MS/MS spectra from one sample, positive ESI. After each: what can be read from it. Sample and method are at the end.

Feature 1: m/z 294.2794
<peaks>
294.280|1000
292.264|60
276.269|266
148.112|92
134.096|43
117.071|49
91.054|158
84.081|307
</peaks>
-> Ion C19H36NO+, likely [M+H]+ of C19H35NO; structure open. Confidence 0.90. Eluted at 387 s.
Peaks: m/z 294.280 C19H36NO+ (precursor) | m/z 276.269 C19H34N+ (H2O lost) | m/z 148.112 C10H14N+ | m/z 134.096 C9H12N+ | m/z 91.054 C7H7+ | m/z 84.081 C5H10N+
Ranked candidates for C19H35NO [M+H]+: 1,1-dicyclohexyl-3-pyrrolidin-1-ylpropan-1-ol, OC(CCN1CCCC1)(C1CCCCC1)C1CCCCC1, p=13% | CCC(O)C(C)CCC(C)C=C1CC(C)C2CCCN2C1, p=5% | CCCCC(C=C1CN2CCCC2C(C)(O)C1)CCCC, p=5% | CCCC(C)CCC(C)C=C1CN2CCCC2C(C)(O)C1 (in silico), p=3% | other, p=74%

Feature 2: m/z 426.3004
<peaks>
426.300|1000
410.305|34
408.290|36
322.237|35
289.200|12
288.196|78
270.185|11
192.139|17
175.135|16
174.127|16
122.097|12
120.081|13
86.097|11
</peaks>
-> Ion C27H40NO3+; neutral C27H39NO3, RDBE 9; structure open. Eluted at 393 s.
Peaks: m/z 426.300 C27H40NO3+ (precursor) | m/z 408.290 C27H38NO2+ (H2O lost) | m/z 322.237 C19H32NO3+ | m/z 288.196 C18H26NO2+ | m/z 270.185 C18H24NO+ | m/z 175.135 C12H17N+• | m/z 174.127 C12H16N+ | m/z 122.097 C8H12N+ | m/z 120.081 C8H10N+

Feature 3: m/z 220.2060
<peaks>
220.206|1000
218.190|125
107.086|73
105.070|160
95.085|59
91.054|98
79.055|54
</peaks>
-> The ion is C15H26N+. Confidence 0.99. Eluted at 378 s.
Peaks: m/z 220.206 C15H26N+ (precursor) | m/z 107.086 C8H11+ | m/z 105.070 C8H9+ | m/z 95.085 C7H11+ | m/z 91.054 C7H7+ | m/z 79.055 C6H7+

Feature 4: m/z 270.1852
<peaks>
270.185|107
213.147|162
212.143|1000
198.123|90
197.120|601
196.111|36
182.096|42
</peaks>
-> Ion C18H24NO+, likely [M+H]+ of C18H23NO; structure open. Confidence 0.93. Eluted at 390 s.
Peaks: m/z 270.185 C18H24NO+ (precursor) | m/z 212.143 C15H18N+ (C3H6O lost) | m/z 197.120 C14H15N+• | m/z 182.096 C13H12N+ (C5H12O lost)
Ranked candidates for C18H23NO [M+H]+: CC(=O)CCc1c(C)[nH]c2cc3c(cc12)CCCCC3, p=18% | other, p=82%

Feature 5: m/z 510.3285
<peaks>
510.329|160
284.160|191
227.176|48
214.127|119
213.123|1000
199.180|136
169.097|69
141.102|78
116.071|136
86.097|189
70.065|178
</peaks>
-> Ion C25H44N5O6+, likely [M+H]+ of C25H43N5O6; structure open. Likely class: Polypeptides. Confidence 1.00. Eluted at 289 s.
Peaks: m/z 510.329 C25H44N5O6+ (precursor) | m/z 284.160 C13H22N3O4+ | m/z 227.176 C12H23N2O2+ | m/z 213.123 C10H17N2O3+ | m/z 199.180 C11H23N2O+ | m/z 169.097 C8H13N2O2+ | m/z 141.102 C7H13N2O+ | m/z 116.071 C5H10NO2+ | m/z 86.097 C5H12N+ | m/z 70.065 C4H8N+

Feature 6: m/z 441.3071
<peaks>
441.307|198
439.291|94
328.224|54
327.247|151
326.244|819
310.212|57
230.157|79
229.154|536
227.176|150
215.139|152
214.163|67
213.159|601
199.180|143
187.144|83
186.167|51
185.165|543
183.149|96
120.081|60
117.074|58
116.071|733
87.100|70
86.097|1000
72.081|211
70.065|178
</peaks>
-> Ion C22H41N4O5+, likely [M+H]+ of C22H40N4O5; structure open. Confidence 0.97. Eluted at 320 s.
Peaks: m/z 441.307 C22H41N4O5+ (precursor) | m/z 326.244 C17H32N3O3+ | m/z 310.212 C16H28N3O3+ | m/z 229.154 C11H21N2O3+ | m/z 215.139 C10H19N2O3+ | m/z 213.159 C11H21N2O2+ | m/z 199.180 C11H23N2O+ | m/z 187.144 C9H19N2O2+ | m/z 185.165 C10H21N2O+ | m/z 183.149 C10H19N2O+ | m/z 120.081 C8H10N+ | m/z 116.071 C5H10NO2+ | m/z 86.097 C5H12N+ | m/z 72.081 C4H10N+ | m/z 70.065 C4H8N+

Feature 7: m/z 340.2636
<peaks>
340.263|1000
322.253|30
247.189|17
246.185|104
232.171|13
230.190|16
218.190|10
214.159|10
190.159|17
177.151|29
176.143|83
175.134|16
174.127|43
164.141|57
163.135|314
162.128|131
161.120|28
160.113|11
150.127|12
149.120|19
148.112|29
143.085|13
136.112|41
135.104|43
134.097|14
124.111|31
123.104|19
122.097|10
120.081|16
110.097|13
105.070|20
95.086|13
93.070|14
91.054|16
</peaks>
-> Ion C23H34NO+, likely [M+H]+ of C23H33NO; structure open. Confidence 0.78. Eluted at 395 s.
Peaks: m/z 340.263 C23H34NO+ (precursor) | m/z 322.253 C23H32N+ (H2O lost) | m/z 246.185 C16H24NO+ (C7H10 lost) | m/z 230.190 C16H24N+ | m/z 190.159 C13H20N+ | m/z 176.143 C12H18N+ | m/z 174.127 C12H16N+ | m/z 163.135 C11H17N+• | m/z 162.128 C11H16N+ | m/z 148.112 C10H14N+ | m/z 143.085 C11H11+ | m/z 136.112 C9H14N+ | m/z 135.104 C9H13N+• | m/z 134.097 C9H12N+ | m/z 124.111 C8H14N+ | m/z 120.081 C8H10N+ | m/z 105.070 C8H9+ | m/z 95.086 C7H11+ | m/z 93.070 C7H9+ | m/z 91.054 C7H7+

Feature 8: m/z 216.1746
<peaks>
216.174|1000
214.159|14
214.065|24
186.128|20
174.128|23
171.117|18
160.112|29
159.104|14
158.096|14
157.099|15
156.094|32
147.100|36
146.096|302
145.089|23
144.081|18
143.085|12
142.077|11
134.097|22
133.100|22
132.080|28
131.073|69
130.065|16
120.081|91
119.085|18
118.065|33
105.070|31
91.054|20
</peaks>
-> Ion C15H22N+, likely [M+H]+ of C15H21N; structure open. Confidence 0.96. Eluted at 359 s.
Peaks: m/z 216.174 C15H22N+ (precursor) | m/z 186.128 C13H16N+ (C2H6 lost) | m/z 174.128 C12H16N+ (C3H6 lost) | m/z 171.117 C13H15+ (C2H7N lost) | m/z 160.112 C11H14N+ (C4H8 lost) | m/z 158.096 C11H12N+ (C4H10 lost) | m/z 156.094 C12H12+• | m/z 146.096 C10H12N+ (C5H10 lost) | m/z 144.081 C10H10N+ (C5H12 lost) | m/z 143.085 C11H11+ (C4H11N lost) | m/z 134.097 C9H12N+ (C6H10 lost) | m/z 133.100 C10H13+ (C5H9N lost) | m/z 132.080 C9H10N+ (C6H12 lost) | m/z 131.073 C9H9N+• | m/z 130.065 C9H8N+ (C6H14 lost) | m/z 120.081 C8H10N+ (C7H12 lost) | m/z 119.085 C9H11+ (C6H11N lost) | m/z 118.065 C8H8N+ (C7H14 lost) | m/z 105.070 C8H9+ | m/z 91.054 C7H7+
Ranked candidates for C15H21N [M+H]+: 1,1,4a-trimethyl-3,4,9,9a-tetrahydro-2H-carbazole, CC1(C)CCCC2(C)c3ccccc3NC12, p=21% | other, p=79%

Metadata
Species: Ircinia (sponge)
Preparation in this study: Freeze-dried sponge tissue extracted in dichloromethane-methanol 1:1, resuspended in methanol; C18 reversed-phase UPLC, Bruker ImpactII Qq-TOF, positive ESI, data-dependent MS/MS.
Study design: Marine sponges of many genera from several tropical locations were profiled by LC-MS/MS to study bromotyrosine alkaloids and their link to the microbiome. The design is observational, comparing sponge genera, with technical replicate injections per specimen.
Setting: Solomon Islands
Method: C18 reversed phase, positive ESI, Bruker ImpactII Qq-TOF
Extract: dichloromethane-methanol (1:1)
Material: frozen sponge tissue
Data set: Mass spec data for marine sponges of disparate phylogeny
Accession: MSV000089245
